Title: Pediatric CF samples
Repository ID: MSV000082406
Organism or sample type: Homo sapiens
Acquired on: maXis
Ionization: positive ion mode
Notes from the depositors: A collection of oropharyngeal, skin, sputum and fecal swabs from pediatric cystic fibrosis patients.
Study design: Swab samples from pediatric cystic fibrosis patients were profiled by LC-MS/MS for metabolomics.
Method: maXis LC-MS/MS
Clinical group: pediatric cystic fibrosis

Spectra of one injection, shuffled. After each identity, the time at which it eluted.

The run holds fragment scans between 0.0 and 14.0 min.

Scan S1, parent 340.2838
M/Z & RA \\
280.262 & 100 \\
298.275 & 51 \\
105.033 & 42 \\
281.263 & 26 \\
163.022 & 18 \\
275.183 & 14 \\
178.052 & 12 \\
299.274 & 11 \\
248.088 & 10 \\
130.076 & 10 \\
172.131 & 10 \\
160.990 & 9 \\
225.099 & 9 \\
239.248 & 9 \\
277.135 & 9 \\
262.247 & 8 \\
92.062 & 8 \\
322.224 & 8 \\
Ion formula C20H38NO3+; adduct and structure open. Estimated probability 0.99. Eluted at 7.9 min.

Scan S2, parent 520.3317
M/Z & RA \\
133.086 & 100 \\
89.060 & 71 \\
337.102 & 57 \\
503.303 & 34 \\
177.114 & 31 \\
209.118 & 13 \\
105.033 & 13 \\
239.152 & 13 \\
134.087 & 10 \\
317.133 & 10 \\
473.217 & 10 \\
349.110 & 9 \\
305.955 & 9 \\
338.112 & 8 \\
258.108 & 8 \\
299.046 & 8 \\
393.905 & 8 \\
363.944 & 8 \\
Ion formula C22H50NO12+; adduct and structure open. Class: Organooxygen compounds. Estimated probability 0.95. Eluted at 3.4 min.

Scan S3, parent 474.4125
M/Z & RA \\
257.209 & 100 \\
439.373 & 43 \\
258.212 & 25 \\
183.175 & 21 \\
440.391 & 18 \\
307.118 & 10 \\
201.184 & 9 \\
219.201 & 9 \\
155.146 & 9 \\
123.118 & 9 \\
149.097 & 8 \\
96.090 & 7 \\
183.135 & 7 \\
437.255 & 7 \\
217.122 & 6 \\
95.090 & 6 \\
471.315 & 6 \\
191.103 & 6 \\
diacylglycerol; DG 12:0_12:0; C27H52O5; [M+NH4]+. The spectrum gives chain length, not branching or attachment site. Eluted at 10.5 min.

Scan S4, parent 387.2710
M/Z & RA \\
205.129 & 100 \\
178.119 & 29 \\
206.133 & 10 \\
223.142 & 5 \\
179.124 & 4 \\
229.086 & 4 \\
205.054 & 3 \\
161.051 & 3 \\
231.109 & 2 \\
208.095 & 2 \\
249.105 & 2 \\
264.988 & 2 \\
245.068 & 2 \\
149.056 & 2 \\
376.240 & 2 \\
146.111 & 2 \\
Ion formula C20H36N4NaO2+; adduct and structure open. Estimated probability 0.98. Eluted at 4.0 min.

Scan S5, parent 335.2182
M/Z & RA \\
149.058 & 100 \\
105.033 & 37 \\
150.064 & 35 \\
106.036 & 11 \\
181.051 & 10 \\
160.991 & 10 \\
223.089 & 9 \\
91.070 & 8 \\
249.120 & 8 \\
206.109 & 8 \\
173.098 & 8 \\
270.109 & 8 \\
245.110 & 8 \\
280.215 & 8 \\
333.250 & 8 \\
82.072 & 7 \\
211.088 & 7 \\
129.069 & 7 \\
Ion formula C18H32NaO4+; adduct and structure open. This ion alone may not settle the call. Estimated probability 0.94. Eluted at 6.2 min.

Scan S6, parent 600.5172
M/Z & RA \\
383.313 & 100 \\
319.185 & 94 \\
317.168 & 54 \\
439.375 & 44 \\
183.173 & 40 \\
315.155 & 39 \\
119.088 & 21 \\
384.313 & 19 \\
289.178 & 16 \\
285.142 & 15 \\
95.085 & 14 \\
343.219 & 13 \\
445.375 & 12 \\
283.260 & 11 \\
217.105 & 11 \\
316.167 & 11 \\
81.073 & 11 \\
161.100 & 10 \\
[M+NH4]+ of TG 32:0, C35H66O6 (rule-based lipid annotation). Eluted at 11.3 min.

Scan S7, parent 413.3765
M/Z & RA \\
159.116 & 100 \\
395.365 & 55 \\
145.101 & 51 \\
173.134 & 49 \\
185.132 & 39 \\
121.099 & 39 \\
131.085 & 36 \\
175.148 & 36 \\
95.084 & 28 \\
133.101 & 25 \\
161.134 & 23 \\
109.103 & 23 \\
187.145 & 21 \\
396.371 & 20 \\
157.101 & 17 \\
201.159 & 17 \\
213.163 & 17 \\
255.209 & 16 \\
Ion formula C29H49O+; adduct and structure open. Class: Steroids and steroid derivatives. Estimated probability 0.99. Eluted at 7.8 min.

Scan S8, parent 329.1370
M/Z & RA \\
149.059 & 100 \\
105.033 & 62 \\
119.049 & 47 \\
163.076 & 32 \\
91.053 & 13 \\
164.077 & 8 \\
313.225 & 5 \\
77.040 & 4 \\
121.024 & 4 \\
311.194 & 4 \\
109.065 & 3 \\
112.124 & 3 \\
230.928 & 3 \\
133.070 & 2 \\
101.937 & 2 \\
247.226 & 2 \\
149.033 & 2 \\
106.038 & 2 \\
Likely formula C19H20O5 ([M+H]+, ion C19H21O5+). Estimated probability 0.95. Eluted at 6.7 min.

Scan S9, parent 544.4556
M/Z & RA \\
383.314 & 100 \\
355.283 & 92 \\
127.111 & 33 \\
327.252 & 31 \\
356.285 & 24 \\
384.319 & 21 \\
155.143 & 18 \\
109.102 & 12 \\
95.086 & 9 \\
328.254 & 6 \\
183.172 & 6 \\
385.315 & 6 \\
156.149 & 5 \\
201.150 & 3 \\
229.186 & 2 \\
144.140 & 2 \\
Likely formula C31H58O6 ([M+NH4]+, ion C31H62NO6+). Class: Glycerolipids. Estimated probability 0.97. Eluted at 11.6 min.

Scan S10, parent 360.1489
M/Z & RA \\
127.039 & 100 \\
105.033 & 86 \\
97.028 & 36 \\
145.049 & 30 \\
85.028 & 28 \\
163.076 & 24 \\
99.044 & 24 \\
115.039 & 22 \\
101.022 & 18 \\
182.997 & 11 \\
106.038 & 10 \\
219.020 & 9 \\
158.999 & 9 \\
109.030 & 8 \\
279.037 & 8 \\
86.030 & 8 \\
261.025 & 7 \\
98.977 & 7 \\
Likely formula C12H22O11 ([M+NH4]+, ion C12H26NO11+). Estimated probability 0.95. Eluted at 0.3 min.

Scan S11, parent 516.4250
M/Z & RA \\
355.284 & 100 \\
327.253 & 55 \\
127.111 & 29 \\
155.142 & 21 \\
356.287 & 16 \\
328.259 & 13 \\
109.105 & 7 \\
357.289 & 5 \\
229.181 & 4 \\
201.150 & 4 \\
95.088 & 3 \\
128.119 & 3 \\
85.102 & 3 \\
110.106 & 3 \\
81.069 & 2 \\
Likely formula C29H54O6 ([M+NH4]+, ion C29H58NO6+). Class: Glycerolipids. Estimated probability 0.95. Eluted at 10.9 min.

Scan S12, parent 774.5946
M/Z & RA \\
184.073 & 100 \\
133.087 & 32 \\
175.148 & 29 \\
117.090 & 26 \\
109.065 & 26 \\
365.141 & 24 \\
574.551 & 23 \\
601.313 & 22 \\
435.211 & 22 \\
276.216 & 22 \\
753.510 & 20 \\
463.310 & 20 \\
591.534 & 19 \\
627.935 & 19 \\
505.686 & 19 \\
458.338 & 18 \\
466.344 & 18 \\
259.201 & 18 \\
Main product ions: 184.073 C5H15NO4P+, 175.148 C13H19+. Fragments are those of a phosphatidylcholine. Mass fits PC 35:1, C43H84NO8P, as [M+H]+. Sum composition; the individual chains are not resolved. Eluted at 8.6 min.

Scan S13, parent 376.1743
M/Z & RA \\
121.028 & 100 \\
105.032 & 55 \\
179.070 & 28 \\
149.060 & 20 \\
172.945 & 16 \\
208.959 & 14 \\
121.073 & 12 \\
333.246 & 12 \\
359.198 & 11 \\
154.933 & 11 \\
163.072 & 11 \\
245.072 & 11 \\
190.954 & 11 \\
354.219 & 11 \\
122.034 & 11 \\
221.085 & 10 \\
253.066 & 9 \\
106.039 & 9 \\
Ion formula C20H26NO6+; adduct and structure open. Estimated probability 0.92. Eluted at 6.2 min.

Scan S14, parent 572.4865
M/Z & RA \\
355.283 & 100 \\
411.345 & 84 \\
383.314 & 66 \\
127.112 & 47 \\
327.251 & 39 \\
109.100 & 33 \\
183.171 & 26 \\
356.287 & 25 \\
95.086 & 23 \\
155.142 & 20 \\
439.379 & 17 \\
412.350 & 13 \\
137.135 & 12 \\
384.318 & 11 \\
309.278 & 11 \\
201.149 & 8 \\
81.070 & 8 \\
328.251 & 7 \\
Fragment formulas: 411.345 C25H47O4+, 383.314 C23H43O4+, 355.283 C21H39O4+, 127.112 C8H15O+. triacylglycerol; TG 30:0; C33H62O6; [M+NH4]+. Only the total of carbons and double bonds is known. Eluted at 12.7 min.
